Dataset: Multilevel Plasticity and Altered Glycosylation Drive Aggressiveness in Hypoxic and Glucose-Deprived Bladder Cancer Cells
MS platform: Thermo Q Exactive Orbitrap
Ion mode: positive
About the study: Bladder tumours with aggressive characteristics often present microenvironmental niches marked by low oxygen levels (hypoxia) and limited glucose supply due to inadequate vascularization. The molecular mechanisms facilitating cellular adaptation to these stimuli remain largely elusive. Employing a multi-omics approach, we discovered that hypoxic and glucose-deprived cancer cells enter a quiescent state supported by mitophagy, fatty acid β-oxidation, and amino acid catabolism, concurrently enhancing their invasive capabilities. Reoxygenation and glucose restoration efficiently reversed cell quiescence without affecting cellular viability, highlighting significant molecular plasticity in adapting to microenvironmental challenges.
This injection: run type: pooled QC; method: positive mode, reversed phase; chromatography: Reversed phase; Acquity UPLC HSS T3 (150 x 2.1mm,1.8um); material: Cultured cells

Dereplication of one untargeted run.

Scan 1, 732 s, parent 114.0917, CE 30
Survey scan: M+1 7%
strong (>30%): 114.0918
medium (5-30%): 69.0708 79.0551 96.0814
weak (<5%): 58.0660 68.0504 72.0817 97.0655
Composition C6H12NO+; not identified further. Confidence 1.00.
Peak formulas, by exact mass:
  58.0660 = C3H8N+ (loss of C3H4O)
  68.0504 = C4H6N+ (loss of C2H6O)
  69.0708 = C5H9+ (loss of CH3NO)
  72.0817 = C4H10N+ (loss of C2H2O)
  79.0551 = C6H7+ (loss of H2O + NH3)
  96.0814 = C6H10N+ (loss of H2O)
  97.0655 = C6H9O+ (loss of NH3)
  114.0918 = C6H12NO+ (precursor)

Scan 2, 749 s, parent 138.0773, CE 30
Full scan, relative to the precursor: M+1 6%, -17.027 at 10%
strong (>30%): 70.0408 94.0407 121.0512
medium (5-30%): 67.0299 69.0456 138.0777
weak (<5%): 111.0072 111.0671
C5H8N5+; most likely C5H7N5 as [M+H]+. No structure assigned. Confidence 0.73.
Peak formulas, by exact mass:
  67.0299 = C3H3N2+ (loss of C2H5N3)
  69.0456 = C3H5N2+ (loss of C2H3N3)
  94.0407 = C4H4N3+ (loss of CH4N2)
  121.0512 = C5H5N4+ (loss of NH3)
  138.0777 = C5H8N5+ (precursor)

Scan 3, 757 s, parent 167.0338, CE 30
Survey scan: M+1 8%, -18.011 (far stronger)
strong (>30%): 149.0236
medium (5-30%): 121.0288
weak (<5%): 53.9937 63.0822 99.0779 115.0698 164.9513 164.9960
Composition C8H7O4+; not identified further. Confidence 1.00.
Possible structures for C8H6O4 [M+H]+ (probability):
  Terephthalic acid, O=C(O)c1ccc(C(=O)O)cc1 12%
  something else 88%
Peak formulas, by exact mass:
  121.0288 = C7H5O2+ (loss of CH2O2)
  149.0236 = C8H5O3+ (loss of H2O)

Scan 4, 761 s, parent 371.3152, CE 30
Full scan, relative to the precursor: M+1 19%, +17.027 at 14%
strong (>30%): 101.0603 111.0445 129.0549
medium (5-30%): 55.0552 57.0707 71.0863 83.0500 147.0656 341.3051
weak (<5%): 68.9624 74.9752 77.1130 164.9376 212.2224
Di(2-ethylhexyl) adipate, C22H42O4, [M+H]+, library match (level 2). SMILES CCCCC(CC)COC(=O)CCCCC(=O)OCC(CC)CCCC Isomers are not excluded.
Peak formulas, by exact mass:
  55.0552 = C4H7+
  57.0707 = C4H9+ (piece *CCCC)
  71.0863 = C5H11+
  83.0500 = C5H7O+
  101.0603 = C5H9O2+
  111.0445 = C6H7O2+
  129.0549 = C6H9O3+
  147.0656 = C6H11O4+

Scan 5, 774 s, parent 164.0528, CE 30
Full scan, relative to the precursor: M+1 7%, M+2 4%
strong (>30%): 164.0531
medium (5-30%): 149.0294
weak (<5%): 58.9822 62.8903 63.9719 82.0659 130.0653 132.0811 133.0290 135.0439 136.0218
C9H10NS+; most likely C9H9NS as [M+H]+. No structure assigned. Confidence 0.84.
Possible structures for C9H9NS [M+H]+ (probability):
  2-ethyl-1,3-benzothiazole, CCc1nc2ccccc2s1 43%
  something else 57%
Peak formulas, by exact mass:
  82.0659 = C5H8N+ (loss of C4H2S)
  130.0653 = C9H8N+ (loss of H2S)
  132.0811 = C9H10N+ (loss of S)
  136.0218 = C7H6NS+ (loss of C2H4)
  149.0294 = C8H7NS+•
  164.0531 = C9H10NS+ (precursor)
